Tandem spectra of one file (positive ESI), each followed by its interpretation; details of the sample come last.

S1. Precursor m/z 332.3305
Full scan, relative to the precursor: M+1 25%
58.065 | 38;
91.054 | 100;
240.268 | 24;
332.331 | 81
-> Benzyl-dimethyl-tetradecylammonium, CCCCCCCCCCCCCC[N+](C)(C)Cc1ccccc1 or a close isomer (C23H42N, [M]+). Likely class: Benzene and substituted derivatives. (p = 0.97). Retention 19.9 min. Energy setting: 50.
Fragment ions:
  58.065: C3H8N+
  91.054: C7H7+
  240.268: C16H34N+ (C7H8 lost)
  332.331: C23H42N+ (precursor)
Candidates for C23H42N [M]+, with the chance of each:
  Benzyl-dimethyl-tetradecylammonium, CCCCCCCCCCCCCC[N+](C)(C)Cc1ccccc1: 0.97
  none of these: 0.03

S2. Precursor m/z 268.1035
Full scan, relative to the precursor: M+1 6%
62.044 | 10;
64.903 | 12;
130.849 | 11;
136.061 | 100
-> The ion is C10H14N5O4+. (p = 0.94). Retention 19.8 min. Energy setting: 50.
Fragment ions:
  136.061: C5H6N5+
Candidates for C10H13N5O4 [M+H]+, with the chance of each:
  2-(hydroxymethyl)-5-(2-imino-1H-purin-9-yl)oxolane-3,4-diol, N=c1nc2c(c[nH]1)ncn2C1OC(CO)C(O)C1O: 0.16
  Adenosine, Nc1ncnc2c1ncn2C1OC(CO)C(O)C1O: 0.06
  2-(6-aminopurin-9-yl)oxane-3,4,5-triol, Nc1ncnc2c1ncn2C1OCC(O)C(O)C1O: 0.04
  none of these: 0.74

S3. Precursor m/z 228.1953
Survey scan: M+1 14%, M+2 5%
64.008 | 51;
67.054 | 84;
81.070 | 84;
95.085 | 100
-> The ion is C13H26NO2+. (p = 1.00). Retention 19.8 min. Energy setting: 50.
Fragment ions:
  67.054: C5H7+
  81.070: C6H9+
  95.085: C7H11+

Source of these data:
Organism or sample type: Plasmodium falciparum in human red blood cells
MS platform: Thermo Orbitrap Exploris 240
Strain: PfD7-GFP
Treatment: vehicle (DMSO)
Health: infected
Material: red blood cells
Time: 8 h
Run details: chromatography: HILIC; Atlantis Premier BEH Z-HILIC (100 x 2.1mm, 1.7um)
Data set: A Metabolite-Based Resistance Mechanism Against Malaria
